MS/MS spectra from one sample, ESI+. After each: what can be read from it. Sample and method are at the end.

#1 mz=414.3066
414.308/86 [precursor]
397.282/999 [C19H41O8+]
396.141/42
383.119/83
339.241/108 [C16H35O7+]
321.234/38
263.200/34
263.184/86
223.158/79
219.161/141 [C11H23O4+]
205.137/175
175.131/112
166.078/41
161.145/54
161.117/402 [C8H17O3+]
147.103/261 [C7H15O3+]
135.086/49
117.090/57
103.076/326 [C5H11O2+]
103.040/49 [C4H7O3+]
101.058/64
89.060/177 [C4H9O2+]
88.110/40
59.061/90
59.051/510
57.035/40 [C3H5O+]
-> Likely formula C19H40O8 ([M+NH4]+, ion C19H44NO8+). Likely class: Organooxygen compounds. Elutes at 217 s.

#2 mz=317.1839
299.169/74
299.135/136
273.147/36
271.199/35
271.178/262
255.197/34
253.167/103
239.179/55
229.030/33
225.115/43
210.097/42
188.070/791 [C11H10NO2+]
186.113/44 [C9H16NO3+]
182.094/48
170.060/137 [C11H8NO+]
168.085/130
158.087/150
157.076/101 [C10H9N2+]
147.194/65
146.061/999 [C9H8NO+]
144.082/272 [C10H10N+]
143.075/133
142.073/34
140.109/90 [C8H14NO+]
132.082/421 [C9H10N+]
131.084/33
130.068/106
128.061/32
118.066/603 [C8H8N+]
117.069/31
117.062/47
117.055/94 [C5H9O3+]
115.055/97 [C9H7+]
91.056/51 [C7H7+]
67.055/35
-> Likely formula C18H24N2O3 ([M+H]+, ion C18H25N2O3+). Elutes at 241 s.

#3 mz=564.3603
564.362/766 [precursor]
547.337/999 [C24H51O13+]
503.307/73 [C22H47O12+]
459.285/44
353.220/40
309.190/43 [C14H29O7+]
265.165/51 [C12H25O6+]
221.138/87 [C10H21O5+]
177.113/224 [C8H17O4+]
133.087/415 [C6H13O3+]
89.061/319 [C4H9O2+]
-> Level 3: C24H50O13 | [M+NH4]+ | dodecaethylene glycol or isomer | O(CCO)CCOCCOCCOCCOCCOCCOCCOCCOCCOCCOCCO. Elutes at 149 s.

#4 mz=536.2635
536.270/225 [precursor]
519.144/75
518.254/141 [C26H41NNaO6S+]
503.107/144
415.036/150
411.255/31
341.017/108
326.966/237
299.065/36
281.052/999
265.019/113 [C12H9O5S+]
221.084/67 [C9H17O4S+]
207.031/43
148.005/40 [C2H7NNaO3S+]
147.065/172 [C6H11O4+]
73.049/34
-> Composition C26H43NNaO7S+; not identified further. Likely class: Steroids and steroid derivatives. This ion alone may not settle the call. Elutes at 246 s.

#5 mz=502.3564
502.361/427 [precursor]
485.331/999 [C23H49O10+]
427.291/80 [C20H43O9+]
365.249/86
351.233/121
339.236/83
321.224/92
307.212/103
293.202/89
267.176/69 [C19H23O+]
263.208/31
263.192/31
249.169/158 [C12H25O5+]
235.176/40
235.152/40
219.161/124 [C11H23O4+]
205.144/267 [C10H21O4+]
191.130/127 [C9H19O4+]
177.110/43
175.132/55 [C9H19O3+]
161.118/164 [C8H17O3+]
147.101/445
145.085/35
133.086/162 [C6H13O3+]
117.093/88
103.076/265 [C5H11O2+]
89.061/363 [C4H9O2+]
87.045/36
59.052/263
-> Likely formula C23H48O10 ([M+NH4]+, ion C23H52NO10+). Elutes at 226 s.
Chance of each structure for C23H48O10 [M+NH4]+: CCCCOCCOCCOCCOCCOCCOCCOCCOCCOCCOC, p=20%; none of these, p=80%

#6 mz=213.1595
213.160/253 [precursor]
131.081/36
114.057/79
88.938/35
88.077/999 [C4H10NO+]
83.086/100 [C6H11+]
70.067/215 [C4H8N+]
70.030/62 [C3H4NO+]
55.057/174
-> Likely formula C11H20N2O2 ([M+H]+, ion C11H21N2O2+). Likely class: Oxazinanes. Elutes at 215 s.
Chance of each structure for C11H20N2O2 [M+H]+: N-cyclohexylmorpholine-4-carboxamide, O=C(NC1CCCCC1)N1CCOCC1, p=21%; none of these, p=79%

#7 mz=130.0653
130.067/999 [precursor]
128.049/128
103.054/326 [C8H7+]
102.048/41
88.114/45
77.040/713 [C6H5+]
75.027/24
53.040/70 [C4H5+]
51.025/193
50.018/73
-> Composition C9H8N+; not identified further. Elutes at 221 s.

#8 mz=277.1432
259.134/337 [C16H19O3+]
244.107/203
241.122/440 [C16H17O2+]
231.137/999 [C15H19O2+]
226.100/462
217.122/482 [C14H17O2+]
216.119/245
215.105/337
213.125/222
211.074/258
203.105/736
202.100/561
201.090/453
189.127/273 [C13H17O+]
189.092/685 [C12H13O2+]
188.084/370
187.075/395 [C12H11O2+]
180.096/196
177.089/299
176.082/202
175.076/400 [C11H11O2+]
173.097/356 [C12H13O+]
165.091/497 [C10H13O2+]
162.066/266
159.077/419
157.102/354 [C12H13+]
156.093/280
155.085/199 [C12H11+]
151.078/324
147.082/200 [C10H11O+]
142.078/231
141.072/205 [C11H9+]
135.079/201
131.085/205 [C10H11+]
115.054/194 [C9H7+]
105.073/243
-> Composition C16H21O4+; not identified further. Elutes at 246 s.
Chance of each structure for C16H20O4 [M+H]+: CC(=CCC1=C(C)C(=O)C(C)=C(C)C1=O)CCC(=O)O, p=14%; CC1=C(C)C(=O)C(CCC2(C)CCC(=O)O2)=C(C)C1=O, p=9%; C=CCC1=C(C)C(=O)C(C(C)(C)CC(=O)O)=C(C)C1=O, p=4%; none of these, p=73%

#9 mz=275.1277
275.129/999 [precursor]
257.118/98 [C16H17O3+]
229.123/49 [C15H17O2+]
229.039/32
215.108/40 [C14H15O2+]
211.110/22
201.123/32
193.106/17
188.073/25
187.111/37 [C13H15O+]
179.070/113 [C10H11O3+]
172.089/75
163.078/35
162.069/93
161.060/87 [C10H9O2+]
151.076/125 [C9H11O2+]
149.060/54 [C9H9O2+]
145.099/36
144.093/22
143.084/22
141.073/29
137.062/27
134.073/162
133.066/327 [C9H9O+]
130.081/17
129.071/54 [C10H9+]
128.066/22
119.053/61
117.066/31
109.064/19 [C7H9O+]
105.069/75 [C8H9+]
103.054/42 [C8H7+]
91.057/100
81.070/22 [C6H9+]
79.055/48 [C6H7+]
77.040/57 [C6H5+]
-> Composition C16H19O4+; not identified further. Elutes at 233 s.

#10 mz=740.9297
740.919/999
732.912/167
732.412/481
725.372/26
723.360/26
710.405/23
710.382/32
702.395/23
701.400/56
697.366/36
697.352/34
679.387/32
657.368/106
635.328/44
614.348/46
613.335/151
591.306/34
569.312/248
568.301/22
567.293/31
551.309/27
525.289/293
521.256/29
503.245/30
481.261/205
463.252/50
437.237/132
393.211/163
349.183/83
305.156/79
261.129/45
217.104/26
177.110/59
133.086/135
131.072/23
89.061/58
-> Unknown. Elutes at 190 s.

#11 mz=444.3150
444.320/372 [precursor]
427.291/999 [C20H43O9+]
409.273/48
327.198/43
293.196/141
205.142/349
199.131/33
195.123/33
189.107/49
177.135/31
177.113/180 [C8H17O4+]
161.120/301
147.102/405 [C7H15O3+]
147.076/57
145.081/57
137.058/96
133.087/381 [C6H13O3+]
131.071/81 [C6H11O3+]
119.089/39
103.077/194 [C5H11O2+]
89.061/339 [C4H9O2+]
87.049/33
81.070/32
73.030/65 [C3H5O2+]
59.052/320
-> Composition C20H46NO9+; not identified further. Likely class: Organooxygen compounds. Elutes at 194 s.

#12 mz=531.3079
531.313/51 [precursor]
514.284/243 [C26H44NO7S+]
496.854/38
496.273/999 [C26H42NO6S+]
478.264/733 [C26H40NO5S+]
460.291/39
460.256/368 [C26H38NO4S+]
448.234/41 [C21H38NO7S+]
411.221/44
371.252/76 [C23H35N2S+]
353.248/262
335.238/367
325.254/92 [C23H33O+]
317.226/109
307.248/56
307.235/36
293.220/66
269.192/48 [C19H25O+]
261.169/39
227.146/38
213.161/35
211.154/40 [C13H23S+]
195.115/41 [C10H15N2O2+]
173.131/41 [C8H17N2O2+]
157.095/47
145.103/36
126.022/108 [C2H8NO3S+]
-> Tentative composition C26H47N2O7S+. This ion alone may not settle the call. Elutes at 242 s.

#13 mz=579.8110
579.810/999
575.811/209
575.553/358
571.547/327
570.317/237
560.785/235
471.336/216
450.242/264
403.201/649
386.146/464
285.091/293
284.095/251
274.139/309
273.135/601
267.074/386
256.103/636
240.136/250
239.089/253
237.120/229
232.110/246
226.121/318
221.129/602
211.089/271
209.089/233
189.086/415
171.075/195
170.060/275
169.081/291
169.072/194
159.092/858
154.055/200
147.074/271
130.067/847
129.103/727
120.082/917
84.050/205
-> Unassigned. Elutes at 241 s.

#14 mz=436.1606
436.164/72 [precursor]
383.111/141 [C21H19O7+]
365.110/31
347.087/34
309.116/32
308.103/195
267.100/61
243.104/999 [C15H15O3+]
219.070/38
165.054/34
159.029/71 [C6H7O5+]
147.043/77
141.018/88 [C6H5O4+]
133.064/251 [C9H9O+]
123.044/394 [C7H7O2+]
113.025/49 [C5H5O3+]
107.049/139 [C7H7O+]
-> Likely formula C21H22O9 ([M+NH4]+, ion C21H26NO9+). Likely class: Isoflavonoids. Elutes at 186 s.
Chance of each structure for C21H22O9 [M+NH4]+: Equol 7-O-glucuronide, O=C(O)C1OC(Oc2ccc3c(c2)OCC(c2ccc(O)cc2)C3)C(O)C(O)C1O, p=27%; Equol 4'-O-glucuronide, O=C(O)C1OC(Oc2ccc(C3COc4cc(O)ccc4C3)cc2)C(O)C(O)C1O, p=9%; none of these, p=64%

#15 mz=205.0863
161.133/59
149.023/999 [C8H5O3+]
144.991/113
131.087/54 [C10H11+]
131.082/89
121.103/77 [C9H13+]
121.026/245
118.064/161
117.059/152
109.101/65
107.086/145 [C8H11+]
101.990/31
98.988/70
93.049/45
93.039/45
93.032/68
91.053/82 [C7H7+]
84.960/344
81.960/85
81.076/42
79.055/166 [C6H7+]
77.039/55 [C6H5+]
69.070/117 [C5H9+]
67.059/64
65.040/132 [C5H5+]
57.073/125
56.967/47
55.986/47
55.056/52
-> Composition C12H13O3+; not identified further. Likely class: Benzene and substituted derivatives. Elutes at 209 s.

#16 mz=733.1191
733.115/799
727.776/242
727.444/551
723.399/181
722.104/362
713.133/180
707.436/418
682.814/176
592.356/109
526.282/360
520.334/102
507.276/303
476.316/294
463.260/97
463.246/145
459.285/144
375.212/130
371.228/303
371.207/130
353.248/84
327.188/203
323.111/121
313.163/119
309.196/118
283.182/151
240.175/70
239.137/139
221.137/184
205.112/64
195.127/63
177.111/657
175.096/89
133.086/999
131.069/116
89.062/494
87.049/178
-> Unknown. Elutes at 207 s.

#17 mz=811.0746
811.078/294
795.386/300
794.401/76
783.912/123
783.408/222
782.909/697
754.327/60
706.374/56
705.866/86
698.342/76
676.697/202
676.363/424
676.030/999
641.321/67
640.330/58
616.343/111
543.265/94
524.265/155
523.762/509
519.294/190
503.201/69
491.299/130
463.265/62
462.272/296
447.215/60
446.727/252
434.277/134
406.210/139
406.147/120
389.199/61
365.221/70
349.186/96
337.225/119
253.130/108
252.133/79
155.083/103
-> No annotation. Elutes at 185 s.

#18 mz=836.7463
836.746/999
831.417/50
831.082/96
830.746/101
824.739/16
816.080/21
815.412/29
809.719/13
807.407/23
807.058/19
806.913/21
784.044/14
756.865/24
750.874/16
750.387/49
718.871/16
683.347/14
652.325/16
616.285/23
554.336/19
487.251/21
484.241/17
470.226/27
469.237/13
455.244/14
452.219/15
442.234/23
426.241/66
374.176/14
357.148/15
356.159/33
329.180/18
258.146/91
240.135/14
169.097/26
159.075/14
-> No confident match or formula. Elutes at 218 s.

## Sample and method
Organism or sample type: Homo sapiens
Instrument: Q-Tof Premier
Study design: Serum metabolomics of human samples analysed by LC-MS on a Q-Tof Premier.
Material: serum
Method: Q-Tof Premier
Project: serum metabolomics
MassIVE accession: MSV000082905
